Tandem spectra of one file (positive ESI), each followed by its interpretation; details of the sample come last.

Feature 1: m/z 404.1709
149.060 100 C9H9O2+
150.063 8
165.056 7
177.055 54 C10H9O3+
178.058 7
193.050 6 C10H9O4+
205.049 37 C11H9O4+
238.108 7
250.108 18 C13H16NO4+
313.106 13 C18H17O5+ (loss of C3H9NO2)
386.162 7
Annotation: Composition C21H26NO7+; not identified further. Retention 3.4 min.

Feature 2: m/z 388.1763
105.070 6 C8H9+
133.065 100 C9H9O+
134.069 8
149.059 6 C9H9O2+
163.041 5
165.055 8 C9H9O3+
177.055 100 C10H9O3+
178.058 12
193.049 13 C10H9O4+
205.051 60
206.050 7
238.110 18
250.110 24
251.113 5
271.098 18 C19H13NO+•
281.085 13
283.097 14 C17H15O4+
285.110 5 C17H17O4+
295.096 7 C18H15O4+ (loss of C3H11NO2)
297.114 23 C21H15NO+•
313.108 60
314.116 7
325.105 8
355.116 20
370.163 11 C21H24NO5+ (loss of H2O)
Annotation: Composition C21H26NO6+; not identified further. Retention 3.9 min.

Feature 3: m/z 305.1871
95.085 13 C7H11+
108.081 14 C7H10N+
110.096 5 C7H12N+
120.081 4 C8H10N+
121.087 10
122.094 7
124.076 21 C7H10NO+
138.091 27 C8H12NO+
139.094 7
162.093 10
166.087 17 C9H12NO2+
168.102 5 C9H14NO2+
180.102 100 C10H14NO2+
181.106 8
245.135 9
245.165 23 C15H21N2O+ (loss of C2H4O2)
246.170 4
257.127 7 C15H17N2O2+ (loss of C2H8O)
Annotation: Composition C17H25N2O3+; not identified further. Retention 3.7 min.

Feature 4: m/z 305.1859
95.085 13 C7H11+
108.081 14 C7H10N+
120.080 11 C8H10N+
121.088 4
124.077 23
138.091 21 C8H12NO+
162.090 8 C10H12NO+
166.087 16 C9H12NO2+
167.097 4
180.103 100 C10H14NO2+
181.106 10
245.131 7
245.165 15 C15H21N2O+ (loss of C2H4O2)
Annotation: Composition C17H25N2O3+; not identified further. Retention 3.7 min.

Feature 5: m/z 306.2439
80.049 20 C5H6N+
81.070 2 C6H9+
95.086 2
109.065 3 C7H9O+
121.102 3
133.104 2
135.081 2 C9H11O+
180.104 4
181.108 3
306.243 100 C19H32NO2+ (precursor)
Annotation: Composition C19H32NO2+; not identified further. Retention 4.7 min.

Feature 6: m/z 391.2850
95.086 21 C7H11+
105.070 18 C8H9+
107.086 30 C8H11+
109.102 23 C8H13+
119.086 25 C9H11+
121.101 22 C9H13+
131.085 18 C10H11+
133.100 33 C10H13+
135.117 24 C10H15+
145.102 36 C11H13+
147.117 60 C11H15+
149.132 27 C11H17+
159.117 40 C12H15+
161.133 81 C12H17+
185.133 18 C14H17+
187.147 29 C14H19+
199.148 38 C15H19+
201.164 42 C15H21+
213.165 26
215.180 64 C16H23+
309.258 75 C23H33+ (loss of CH6O4)
319.243 21 C24H31+ (loss of H8O4)
327.269 76 C23H35O+ (loss of CH2O2 + H2O)
328.272 23
337.252 44 C24H33O+ (loss of 3 H2O)
355.264 100 C24H35O2+ (loss of 2 H2O)
356.266 27
373.275 19 C24H37O3+ (loss of H2O)
Annotation: 12-Ketolithocholic acid, C24H38O4, [M+H]+, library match (level 2). SMILES CC(CCC(=O)O)C1CCC2C3CCC4CC(O)CCC4(C)C3CC(=O)C12C. (Lipids and lipid-like molecules / Steroids and steroid derivatives). Retention 5.5 min.

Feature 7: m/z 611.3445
180.102 6 C10H14NO2+
194.079 5
301.155 10 C17H21N2O3+
329.152 4 C23H21O2+
343.167 17 C22H21N3O+•
344.172 33 C19H24N2O4+•
345.176 7
468.169 4
468.250 100
469.254 32
470.256 7
593.335 70 C33H45N4O6+ (loss of H2O)
594.335 26
595.344 6
611.342 8 C33H47N4O7+ (precursor)
Annotation: Ion C33H47N4O7+, likely [M+H]+ of C33H46N4O7; structure open. Class: Tetrapyrroles and derivatives. Retention 4.0 min.
Ranked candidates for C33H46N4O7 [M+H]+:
CCC1C(C=C2NC(Cc3[nH]c(CC4NC(=O)C(C(C)O)=C4C)c(C)c3CCC(=O)O)=C(CCC(=O)O)C2C)NC(=O)C1C: 6%
CC=C1C(O)NC(Cc2[nH]c(C=c3[nH]c(=C(O)C4NC(=O)C(C)C4CC)c(C)c3CCC(=O)O)c(CCC(=O)O)c2C)C1C: 6%
other: 88%

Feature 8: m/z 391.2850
95.085 13 C7H11+
107.085 22 C8H11+
109.101 16 C8H13+
119.085 18 C9H11+
121.100 23
133.101 26 C10H13+
135.115 16
145.101 29 C11H13+
147.117 51 C11H15+
149.133 31 C11H17+
159.117 24 C12H15+
161.133 52 C12H17+
187.148 22 C14H19+
199.148 28 C15H19+
201.163 32 C15H21+
213.165 27
215.179 49 C16H23+
227.179 16 C17H23+
229.160 15
309.258 67 C23H33+ (loss of CH6O4)
310.262 15
319.243 19
327.268 73 C23H35O+ (loss of CH2O2 + H2O)
328.273 18
337.254 49
355.265 100
356.265 26
373.274 20 C24H37O3+ (loss of H2O)
Annotation: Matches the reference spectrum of 12-Ketolithocholic acid. Formula C24H38O4, ion [M+H]+, structure CC(CCC(=O)O)C1CCC2C3CCC4CC(O)CCC4(C)C3CC(=O)C12C. (Lipids and lipid-like molecules / Steroids and steroid derivatives). Retention 5.5 min.

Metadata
Organism: Homo sapiens
Acquired on: maXis
Preparation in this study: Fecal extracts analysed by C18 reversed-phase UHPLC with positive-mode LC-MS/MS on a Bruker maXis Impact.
Time: baseline
Material: feces
Method: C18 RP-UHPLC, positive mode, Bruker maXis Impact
Treatment: baseline before ketone supplementation
Project: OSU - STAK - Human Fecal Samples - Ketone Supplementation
